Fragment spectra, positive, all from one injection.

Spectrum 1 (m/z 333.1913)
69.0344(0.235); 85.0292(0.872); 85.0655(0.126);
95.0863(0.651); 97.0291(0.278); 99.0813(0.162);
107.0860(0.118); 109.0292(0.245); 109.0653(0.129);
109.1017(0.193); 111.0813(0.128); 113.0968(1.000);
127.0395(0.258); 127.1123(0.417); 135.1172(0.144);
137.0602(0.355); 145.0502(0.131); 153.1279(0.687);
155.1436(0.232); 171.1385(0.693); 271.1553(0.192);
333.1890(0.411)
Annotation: The ion is C16H29O7+. Confidence 1.00. RT 478 s.
Fragment ions: 69.0344 = C4H5O+; 85.0292 = C4H5O2+; 85.0655 = C5H9O+; 95.0863 = C7H11+; 97.0291 = C5H5O2+; 99.0813 = C6H11O+; 107.0860 = C8H11+; 109.0292 = C6H5O2+; 109.0653 = C7H9O+; 109.1017 = C8H13+; 111.0813 = C7H11O+; 113.0968 = C7H13O+; 127.0395 = C6H7O3+; 127.1123 = C8H15O+; 135.1172 = C10H15+; 137.0602 = C8H9O2+; 145.0502 = C6H9O4+; 153.1279 = C10H17O+; 155.1436 = C10H19O+; 171.1385 = C10H19O2+; 271.1553 = C14H23O5+ (loss of C2H6O2); 333.1890 = C16H29O7+ precursor

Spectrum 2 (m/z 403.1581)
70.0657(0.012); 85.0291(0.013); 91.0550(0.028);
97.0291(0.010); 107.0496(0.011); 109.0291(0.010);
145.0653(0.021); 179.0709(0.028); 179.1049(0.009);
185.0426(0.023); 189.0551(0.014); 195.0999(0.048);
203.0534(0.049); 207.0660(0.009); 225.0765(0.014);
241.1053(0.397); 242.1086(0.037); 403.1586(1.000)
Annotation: C16H28NaO10+; most likely C16H28O10 as [M+Na]+. No structure assigned. Confidence 0.99. RT 497 s.
Fragment ions: 91.0550 = C7H7+; 145.0653 = C10H9O+; 179.0709 = C10H11O3+; 185.0426 = C6H10NaO5+; 195.0999 = C9H16NaO3+; 203.0534 = C6H12NaO6+; 241.1053 = C10H18NaO5+; 403.1586 = C16H28NaO10+ precursor

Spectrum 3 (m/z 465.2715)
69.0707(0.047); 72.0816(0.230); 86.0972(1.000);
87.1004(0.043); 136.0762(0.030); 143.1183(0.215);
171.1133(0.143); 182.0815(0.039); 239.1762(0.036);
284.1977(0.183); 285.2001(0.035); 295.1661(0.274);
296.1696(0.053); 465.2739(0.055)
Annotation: C23H37N4O6+; most likely C23H36N4O6 as [M+H]+. No structure assigned. Likely class: Polypeptides. Confidence 0.99. RT 490 s.
Fragment ions: 69.0707 = C5H9+; 72.0816 = C4H10N+; 86.0972 = C5H12N+; 143.1183 = C7H15N2O+; 171.1133 = C8H15N2O2+; 284.1977 = C14H26N3O3+; 295.1661 = C15H23N2O4+; 465.2739 = C23H37N4O6+ precursor

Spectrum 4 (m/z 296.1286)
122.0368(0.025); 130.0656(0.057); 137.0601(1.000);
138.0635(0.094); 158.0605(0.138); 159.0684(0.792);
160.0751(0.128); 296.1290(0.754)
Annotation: C18H18NO3+; most likely C18H17NO3 as [M+H]+. No structure assigned. Confidence 0.99. RT 493 s.
Fragment ions: 130.0656 = C9H8N+; 137.0601 = C8H9O2+; 158.0605 = C10H8NO+; 159.0684 = C10H9NO+•; 296.1290 = C18H18NO3+ precursor

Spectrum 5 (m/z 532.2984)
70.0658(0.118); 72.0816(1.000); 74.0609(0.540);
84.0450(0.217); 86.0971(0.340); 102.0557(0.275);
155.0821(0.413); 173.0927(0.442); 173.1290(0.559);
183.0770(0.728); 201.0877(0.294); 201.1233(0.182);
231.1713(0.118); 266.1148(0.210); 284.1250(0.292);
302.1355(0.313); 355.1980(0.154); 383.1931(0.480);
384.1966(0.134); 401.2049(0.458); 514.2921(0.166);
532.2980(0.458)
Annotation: C23H42N5O9+; most likely C23H41N5O9 as [M+H]+. No structure assigned. Likely class: Carboxylic acids and derivatives. Confidence 1.00. RT 476 s.
Fragment ions: 70.0658 = C4H8N+; 72.0816 = C4H10N+; 74.0609 = C3H8NO+; 84.0450 = C4H6NO+; 86.0971 = C5H12N+; 102.0557 = C4H8NO2+; 155.0821 = C7H11N2O2+; 173.0927 = C7H13N2O3+; 173.1290 = C8H17N2O2+; 183.0770 = C8H11N2O3+; 201.0877 = C8H13N2O4+; 231.1713 = C11H23N2O3+; 266.1148 = C12H16N3O4+; 284.1250 = C12H18N3O5+; 302.1355 = C12H20N3O6+; 355.1980 = C15H31O9+; 401.2049 = C17H29N4O7+; 532.2980 = C23H42N5O9+ precursor

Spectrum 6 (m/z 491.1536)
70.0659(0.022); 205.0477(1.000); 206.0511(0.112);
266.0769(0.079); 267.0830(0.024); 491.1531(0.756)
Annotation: C22H28NaO11+; most likely C22H28O11 as [M+Na]+. No structure assigned. Confidence 0.94. RT 475 s.
Ranked candidates for C22H28O11 [M+Na]+: COc1cc(C(=O)C(CO)Oc2c(OC)cc(C(O)C(O)CO)cc2OC)cc(OC)c1O (in silico) (0.19); none of these (0.81)
Fragment ions: 205.0477 = C9H10NaO4+; 491.1531 = C22H28NaO11+ precursor

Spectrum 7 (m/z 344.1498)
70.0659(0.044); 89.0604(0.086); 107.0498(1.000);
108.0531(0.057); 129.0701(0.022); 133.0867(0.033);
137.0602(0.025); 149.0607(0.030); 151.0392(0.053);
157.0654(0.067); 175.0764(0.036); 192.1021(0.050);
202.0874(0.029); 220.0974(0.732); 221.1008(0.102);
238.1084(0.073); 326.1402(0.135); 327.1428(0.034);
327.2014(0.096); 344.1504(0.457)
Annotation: The ion is C19H22NO5+. Confidence 1.00. RT 479 s.
Fragment ions: 70.0659 = C4H8N+; 107.0498 = C7H7O+; 151.0392 = C8H7O3+; 157.0654 = C11H9O+; 192.1021 = C11H14NO2+; 220.0974 = C12H14NO3+; 238.1084 = C12H16NO4+; 326.1402 = C19H20NO4+ (loss of H2O); 344.1504 = C19H22NO5+ precursor

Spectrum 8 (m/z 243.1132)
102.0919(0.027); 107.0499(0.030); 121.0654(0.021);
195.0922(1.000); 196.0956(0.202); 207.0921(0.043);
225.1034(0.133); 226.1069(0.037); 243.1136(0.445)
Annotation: The ion is C14H15N2O2+. Likely class: Harmala alkaloids. Confidence 1.00. RT 481 s.
Fragment ions: 195.0922 = C13H11N2+ (loss of CH4O2); 207.0921 = C14H11N2+ (loss of 2 H2O); 225.1034 = C14H13N2O+ (loss of H2O); 243.1136 = C14H15N2O2+ precursor

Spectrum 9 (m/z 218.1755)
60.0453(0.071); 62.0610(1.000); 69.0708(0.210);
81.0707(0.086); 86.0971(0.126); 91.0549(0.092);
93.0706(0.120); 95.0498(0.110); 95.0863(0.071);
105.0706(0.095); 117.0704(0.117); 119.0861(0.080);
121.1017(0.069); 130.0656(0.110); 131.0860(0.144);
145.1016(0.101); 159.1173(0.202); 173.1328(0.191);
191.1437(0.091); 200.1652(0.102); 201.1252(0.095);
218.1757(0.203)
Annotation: C11H24NO3+; most likely C11H23NO3 as [M+H]+. No structure assigned. Confidence 0.95. RT 494 s.
Fragment ions: 60.0453 = C2H6NO+; 62.0610 = C2H8NO+; 69.0708 = C5H9+; 81.0707 = C6H9+; 86.0971 = C5H12N+; 91.0549 = C7H7+; 93.0706 = C7H9+; 95.0498 = C6H7O+; 95.0863 = C7H11+; 105.0706 = C8H9+; 117.0704 = C9H9+; 119.0861 = C9H11+ (loss of C2H13NO3); 121.1017 = C9H13+ (loss of C2H11NO3); 200.1652 = C11H22NO2+ (loss of H2O); 218.1757 = C11H24NO3+ precursor

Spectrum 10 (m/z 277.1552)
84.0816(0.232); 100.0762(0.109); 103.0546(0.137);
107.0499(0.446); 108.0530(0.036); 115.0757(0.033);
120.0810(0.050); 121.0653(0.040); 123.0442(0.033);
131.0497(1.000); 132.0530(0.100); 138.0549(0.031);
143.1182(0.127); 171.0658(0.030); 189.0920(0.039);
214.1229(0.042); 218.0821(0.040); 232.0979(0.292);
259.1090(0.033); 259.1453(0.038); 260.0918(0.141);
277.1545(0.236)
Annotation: C15H21N2O3+; most likely C15H20N2O3 as [M+H]+. No structure assigned. Confidence 0.83. RT 486 s.
Fragment ions: 84.0816 = C5H10N+; 100.0762 = C5H10NO+; 103.0546 = C8H7+; 107.0499 = C7H7O+; 120.0810 = C8H10N+; 131.0497 = C9H7O+; 143.1182 = C7H15N2O+; 214.1229 = C14H16NO+ (loss of CH5NO2); 218.0821 = C12H12NO3+ (loss of C3H9N); 232.0979 = C13H14NO3+ (loss of C2H7N); 277.1545 = C15H21N2O3+ precursor

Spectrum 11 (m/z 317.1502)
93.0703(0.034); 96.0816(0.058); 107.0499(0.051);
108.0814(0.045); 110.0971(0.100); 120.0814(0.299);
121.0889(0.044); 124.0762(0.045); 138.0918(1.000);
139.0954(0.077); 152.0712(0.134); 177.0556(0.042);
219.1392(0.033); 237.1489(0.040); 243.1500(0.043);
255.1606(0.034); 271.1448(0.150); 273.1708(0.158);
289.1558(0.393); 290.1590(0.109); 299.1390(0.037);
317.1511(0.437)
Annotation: The ion is C17H21N2O4+. Confidence 0.96. RT 494 s.
Fragment ions: 96.0816 = C6H10N+; 107.0499 = C7H7O+; 108.0814 = C7H10N+; 110.0971 = C7H12N+; 120.0814 = C8H10N+; 124.0762 = C7H10NO+; 138.0918 = C8H12NO+; 152.0712 = C8H10NO2+; 177.0556 = C10H9O3+; 243.1500 = C15H19N2O+ (loss of C2H2O3); 271.1448 = C16H19N2O2+ (loss of CH2O2); 289.1558 = C16H21N2O3+ (loss of CO); 317.1511 = C17H21N2O4+ precursor

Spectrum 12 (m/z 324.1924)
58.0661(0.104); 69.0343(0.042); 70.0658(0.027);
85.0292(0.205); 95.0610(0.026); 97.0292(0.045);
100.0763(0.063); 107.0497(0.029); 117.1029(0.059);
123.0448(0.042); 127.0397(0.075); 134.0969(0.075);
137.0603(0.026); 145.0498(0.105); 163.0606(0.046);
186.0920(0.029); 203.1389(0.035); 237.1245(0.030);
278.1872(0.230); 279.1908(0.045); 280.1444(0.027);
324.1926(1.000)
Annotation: The ion is best explained as C16H26N3O4+. RT 485 s.
Fragment ions: 58.0661 = C3H8N+; 69.0343 = C4H5O+; 70.0658 = C4H8N+; 85.0292 = C4H5O2+; 95.0610 = C5H7N2+; 97.0292 = C5H5O2+; 100.0763 = C5H10NO+; 107.0497 = C7H7O+; 117.1029 = C5H13N2O+; 123.0448 = C7H7O2+; 127.0397 = C6H7O3+; 134.0969 = C9H12N+; 137.0603 = C8H9O2+; 145.0498 = C6H9O4+; 237.1245 = C12H17N2O3+ (loss of C4H9NO); 278.1872 = C15H24N3O2+ (loss of CH2O2); 324.1926 = C16H26N3O4+ precursor

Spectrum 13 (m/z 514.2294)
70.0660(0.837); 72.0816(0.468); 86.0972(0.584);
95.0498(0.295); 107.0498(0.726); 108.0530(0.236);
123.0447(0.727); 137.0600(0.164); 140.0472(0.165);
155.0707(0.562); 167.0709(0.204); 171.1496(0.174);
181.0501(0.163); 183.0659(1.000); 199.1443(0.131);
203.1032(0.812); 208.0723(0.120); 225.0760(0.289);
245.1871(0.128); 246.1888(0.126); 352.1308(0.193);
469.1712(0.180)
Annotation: The ion is C24H36NO11+. Confidence 0.99. RT 476 s.
Fragment ions: 95.0498 = C6H7O+; 107.0498 = C7H7O+; 123.0447 = C7H7O2+; 137.0600 = C8H9O2+; 140.0472 = C7H8O3+•; 155.0707 = C8H11O3+; 167.0709 = C9H11O3+; 181.0501 = C9H9O4+; 183.0659 = C9H11O4+; 225.0760 = C11H13O5+

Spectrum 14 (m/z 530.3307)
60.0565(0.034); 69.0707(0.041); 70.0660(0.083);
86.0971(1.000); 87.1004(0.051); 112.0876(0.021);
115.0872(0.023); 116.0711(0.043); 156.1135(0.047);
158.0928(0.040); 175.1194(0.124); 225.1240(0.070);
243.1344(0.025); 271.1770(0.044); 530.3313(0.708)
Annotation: The ion is C23H44N7O7+. Confidence 0.97. RT 478 s.
Fragment ions: 69.0707 = C5H9+; 70.0660 = C4H8N+; 86.0971 = C5H12N+; 116.0711 = C5H10NO2+; 156.1135 = C7H14N3O+; 175.1194 = C6H15N4O2+; 225.1240 = C11H17N2O3+; 271.1770 = C12H23N4O3+; 530.3313 = C23H44N7O7+ precursor

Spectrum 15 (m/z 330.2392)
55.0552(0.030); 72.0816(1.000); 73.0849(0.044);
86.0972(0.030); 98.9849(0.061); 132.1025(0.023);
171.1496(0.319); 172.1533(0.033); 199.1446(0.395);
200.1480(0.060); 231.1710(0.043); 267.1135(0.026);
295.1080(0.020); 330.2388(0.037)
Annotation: C16H32N3O4+; most likely C16H31N3O4 as [M+H]+. No structure assigned. Confidence 1.00. RT 487 s.
Ranked candidates for C16H31N3O4 [M+H]+: Val-Val-Leu, CC(C)CC(NC(=O)C(NC(=O)C(N)C(C)C)C(C)C)C(=O)O (0.09); Val-Val-Ile, CCC(C)C(NC(=O)C(NC(=O)C(N)C(C)C)C(C)C)C(=O)O (0.08); none of these (0.83)
Fragment ions: 72.0816 = C4H10N+; 171.1496 = C9H19N2O+; 199.1446 = C10H19N2O2+; 231.1710 = C11H23N2O3+ (loss of C5H9NO); 330.2388 = C16H32N3O4+ precursor

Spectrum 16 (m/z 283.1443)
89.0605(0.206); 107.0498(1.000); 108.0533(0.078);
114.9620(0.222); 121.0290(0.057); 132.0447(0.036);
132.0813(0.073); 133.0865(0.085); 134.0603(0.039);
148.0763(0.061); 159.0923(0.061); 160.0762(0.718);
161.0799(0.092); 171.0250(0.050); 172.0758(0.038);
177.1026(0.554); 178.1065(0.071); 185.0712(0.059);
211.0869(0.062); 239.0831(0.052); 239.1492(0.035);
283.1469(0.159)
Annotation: C17H19N2O2+; most likely C17H18N2O2 as [M+H]+. No structure assigned. Confidence 0.98. RT 490 s.
Ranked candidates for C17H18N2O2 [M+H]+: Oc1ccc(CNCCc2c[nH]c3ccc(O)cc23)cc1 (in silico) (0.14); none of these (0.86)
Fragment ions: 107.0498 = C7H7O+; 121.0290 = C7H5O2+; 132.0813 = C9H10N+; 148.0763 = C9H10NO+; 159.0923 = C10H11N2+; 160.0762 = C10H10NO+; 177.1026 = C10H13N2O+; 185.0712 = C11H9N2O+ (loss of C6H10O); 211.0869 = C13H11N2O+ (loss of C4H8O); 239.0831 = C14H11N2O2+ (loss of C3H8); 283.1469 = C17H19N2O2+ precursor

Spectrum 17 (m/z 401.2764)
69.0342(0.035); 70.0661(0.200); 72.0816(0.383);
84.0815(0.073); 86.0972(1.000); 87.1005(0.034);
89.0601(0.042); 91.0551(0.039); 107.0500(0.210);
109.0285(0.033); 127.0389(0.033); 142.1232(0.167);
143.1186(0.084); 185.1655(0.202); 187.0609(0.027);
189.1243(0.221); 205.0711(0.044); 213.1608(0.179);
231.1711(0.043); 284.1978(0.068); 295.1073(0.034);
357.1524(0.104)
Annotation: C19H37N4O5+; most likely C19H36N4O5 as [M+H]+. No structure assigned. Likely class: Polypeptides. Confidence 0.93. RT 492 s.
Fragment ions: 70.0661 = C4H8N+; 72.0816 = C4H10N+; 84.0815 = C5H10N+; 86.0972 = C5H12N+; 107.0500 = C7H7O+; 142.1232 = C8H16NO+; 143.1186 = C7H15N2O+; 185.1655 = C10H21N2O+; 189.1243 = C8H17N2O3+; 213.1608 = C11H21N2O2+; 231.1711 = C11H23N2O3+; 284.1978 = C14H26N3O3+

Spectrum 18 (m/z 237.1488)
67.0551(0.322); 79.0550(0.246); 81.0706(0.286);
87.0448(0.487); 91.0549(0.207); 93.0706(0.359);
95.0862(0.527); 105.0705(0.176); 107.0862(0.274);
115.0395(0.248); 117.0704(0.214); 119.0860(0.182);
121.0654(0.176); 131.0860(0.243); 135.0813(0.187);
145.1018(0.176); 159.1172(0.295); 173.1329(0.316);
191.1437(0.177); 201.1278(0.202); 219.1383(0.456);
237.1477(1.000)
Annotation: Not annotated. RT 480 s.

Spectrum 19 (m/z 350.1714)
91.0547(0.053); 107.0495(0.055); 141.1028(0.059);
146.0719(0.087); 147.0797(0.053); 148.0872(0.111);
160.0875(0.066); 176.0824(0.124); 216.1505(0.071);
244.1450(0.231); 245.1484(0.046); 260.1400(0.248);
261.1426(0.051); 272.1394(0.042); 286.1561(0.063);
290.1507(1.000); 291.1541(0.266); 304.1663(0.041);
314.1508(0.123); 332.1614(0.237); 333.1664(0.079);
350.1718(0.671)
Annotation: C17H24N3O5+; most likely C17H23N3O5 as [M+H]+. No structure assigned. Confidence 0.94. RT 479 s.
Fragment ions: 91.0547 = C7H7+; 107.0495 = C7H7O+; 141.1028 = C7H13N2O+; 146.0719 = C8H8N3+; 148.0872 = C8H10N3+; 160.0875 = C9H10N3+; 176.0824 = C9H10N3O+; 216.1505 = C13H18N3+; 244.1450 = C14H18N3O+; 260.1400 = C14H18N3O2+ (loss of C3H6O3); 286.1561 = C16H20N3O2+ (loss of CH2O2 + H2O); 290.1507 = C15H20N3O3+ (loss of C2H4O2); 304.1663 = C16H22N3O3+ (loss of CH2O2); 314.1508 = C17H20N3O3+ (loss of 2 H2O); 332.1614 = C17H22N3O4+ (loss of H2O); 350.1718 = C17H24N3O5+ precursor

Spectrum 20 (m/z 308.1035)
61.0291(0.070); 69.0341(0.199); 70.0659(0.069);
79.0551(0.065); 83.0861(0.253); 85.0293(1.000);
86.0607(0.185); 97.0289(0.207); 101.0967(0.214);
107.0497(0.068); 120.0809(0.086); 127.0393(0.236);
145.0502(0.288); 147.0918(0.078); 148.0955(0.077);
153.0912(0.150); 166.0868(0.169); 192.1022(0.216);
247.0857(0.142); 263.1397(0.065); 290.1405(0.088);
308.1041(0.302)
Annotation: Best formula C17H13N3O3 as [M+H]+; not identified further. RT 482 s.
Fragment ions: 61.0291 = C2H5O2+; 69.0341 = C4H5O+; 79.0551 = C6H7+; 85.0293 = C4H5O2+; 97.0289 = C5H5O2+; 107.0497 = C7H7O+; 127.0393 = C6H7O3+; 308.1041 = C17H14N3O3+ precursor

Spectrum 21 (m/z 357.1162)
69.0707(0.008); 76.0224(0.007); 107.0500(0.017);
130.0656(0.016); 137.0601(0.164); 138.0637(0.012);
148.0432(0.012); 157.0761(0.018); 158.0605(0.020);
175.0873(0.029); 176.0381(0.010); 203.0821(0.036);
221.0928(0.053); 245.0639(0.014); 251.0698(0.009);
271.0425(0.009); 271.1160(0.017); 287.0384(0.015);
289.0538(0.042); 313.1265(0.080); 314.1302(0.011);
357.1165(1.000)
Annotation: C14H22NaO9+; most likely C14H22O9 as [M+Na]+. No structure assigned. This ion alone may not settle the call. Confidence 0.93. RT 496 s.
Fragment ions: 69.0707 = C5H9+; 107.0500 = C7H7O+; 137.0601 = C8H9O2+; 245.0639 = C8H14NaO7+; 271.1160 = C11H20NaO6+ (loss of C3H2O3); 287.0384 = C9H12NaO9+ (loss of C5H10); 289.0538 = C9H14NaO9+ (loss of C5H8); 313.1265 = C13H22NaO7+ (loss of CO2); 357.1165 = C14H22NaO9+ precursor

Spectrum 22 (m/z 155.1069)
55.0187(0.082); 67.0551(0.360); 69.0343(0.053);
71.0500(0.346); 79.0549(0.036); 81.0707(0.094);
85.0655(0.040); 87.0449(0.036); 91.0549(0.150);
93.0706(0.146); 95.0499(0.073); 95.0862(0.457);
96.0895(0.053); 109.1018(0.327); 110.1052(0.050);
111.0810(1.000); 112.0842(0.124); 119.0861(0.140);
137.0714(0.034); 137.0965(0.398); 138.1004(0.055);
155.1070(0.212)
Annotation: The ion is C9H15O2+. Confidence 1.00. RT 477 s.
Fragment ions: 55.0187 = C3H3O+; 67.0551 = C5H7+ (loss of C4H8O2); 69.0343 = C4H5O+ (loss of C5H10O); 71.0500 = C4H7O+ (loss of C5H8O); 81.0707 = C6H9+ (loss of C3H6O2); 85.0655 = C5H9O+ (loss of C4H6O); 91.0549 = C7H7+ (loss of C2H8O2); 93.0706 = C7H9+ (loss of C2H6O2); 95.0499 = C6H7O+ (loss of C3H8O); 95.0862 = C7H11+ (loss of C2H4O2); 109.1018 = C8H13+ (loss of CH2O2); 111.0810 = C7H11O+ (loss of C2H4O); 119.0861 = C9H11+ (loss of 2 H2O); 137.0965 = C9H13O+ (loss of H2O); 155.1070 = C9H15O2+ precursor

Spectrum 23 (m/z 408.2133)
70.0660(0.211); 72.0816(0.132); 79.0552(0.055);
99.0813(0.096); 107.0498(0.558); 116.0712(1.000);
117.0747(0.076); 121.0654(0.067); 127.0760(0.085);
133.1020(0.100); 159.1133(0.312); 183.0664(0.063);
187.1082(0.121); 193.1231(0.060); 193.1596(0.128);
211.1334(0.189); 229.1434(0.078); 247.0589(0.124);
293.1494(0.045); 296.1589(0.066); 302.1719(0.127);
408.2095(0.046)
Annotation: C20H30N3O6+; most likely C20H29N3O6 as [M+H]+. No structure assigned. Confidence 0.94. RT 491 s.
Fragment ions: 70.0660 = C4H8N+; 72.0816 = C4H10N+; 79.0552 = C6H7+; 99.0813 = C6H11O+; 107.0498 = C7H7O+; 116.0712 = C5H10NO2+; 121.0654 = C8H9O+; 127.0760 = C7H11O2+; 133.1020 = C10H13+; 159.1133 = C7H15N2O2+; 183.0664 = C9H11O4+; 187.1082 = C8H15N2O3+; 193.1231 = C12H17O2+; 193.1596 = C13H21O+; 211.1334 = C12H19O3+; 302.1719 = C13H24N3O5+

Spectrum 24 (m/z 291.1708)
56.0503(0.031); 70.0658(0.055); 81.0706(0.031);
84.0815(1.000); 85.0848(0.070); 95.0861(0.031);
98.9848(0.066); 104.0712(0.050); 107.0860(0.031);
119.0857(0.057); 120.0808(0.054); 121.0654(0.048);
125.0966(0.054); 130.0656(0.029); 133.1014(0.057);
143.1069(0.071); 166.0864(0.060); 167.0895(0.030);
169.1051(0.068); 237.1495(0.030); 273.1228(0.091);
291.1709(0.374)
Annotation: The ion is C16H23N2O3+. Confidence 0.94. RT 489 s.
Fragment ions: 70.0658 = C4H8N+; 84.0815 = C5H10N+; 104.0712 = C4H10NO2+; 119.0857 = C9H11+; 120.0808 = C8H10N+; 121.0654 = C8H9O+; 125.0966 = C8H13O+; 133.1014 = C10H13+; 143.1069 = C8H15O2+; 166.0864 = C9H12NO2+; 291.1709 = C16H23N2O3+ precursor

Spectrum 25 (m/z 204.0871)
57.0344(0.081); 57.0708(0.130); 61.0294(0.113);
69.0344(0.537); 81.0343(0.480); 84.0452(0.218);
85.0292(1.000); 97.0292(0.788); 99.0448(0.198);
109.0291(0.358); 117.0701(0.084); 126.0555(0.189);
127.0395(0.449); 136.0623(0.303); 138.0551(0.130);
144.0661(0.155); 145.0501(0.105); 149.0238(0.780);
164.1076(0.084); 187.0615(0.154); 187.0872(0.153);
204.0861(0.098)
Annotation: The ion is C8H14NO5+. Confidence 0.99. RT 475 s.
Fragment ions: 57.0344 = C3H5O+; 57.0708 = C4H9+; 61.0294 = C2H5O2+; 69.0344 = C4H5O+; 81.0343 = C5H5O+; 84.0452 = C4H6NO+; 85.0292 = C4H5O2+; 97.0292 = C5H5O2+; 99.0448 = C5H7O2+; 109.0291 = C6H5O2+ (loss of C2H9NO3); 126.0555 = C6H8NO2+ (loss of C2H6O3); 127.0395 = C6H7O3+ (loss of C2H7NO2); 138.0551 = C7H8NO2+ (loss of CH6O3); 144.0661 = C6H10NO3+ (loss of C2H4O2); 145.0501 = C6H9O4+ (loss of C2H5NO); 187.0615 = C8H11O5+ (loss of NH3); 204.0861 = C8H14NO5+ precursor

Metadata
Sample origin: Cyrtopodium glutiniferum
MS platform: Q Exactive Plus
Preparation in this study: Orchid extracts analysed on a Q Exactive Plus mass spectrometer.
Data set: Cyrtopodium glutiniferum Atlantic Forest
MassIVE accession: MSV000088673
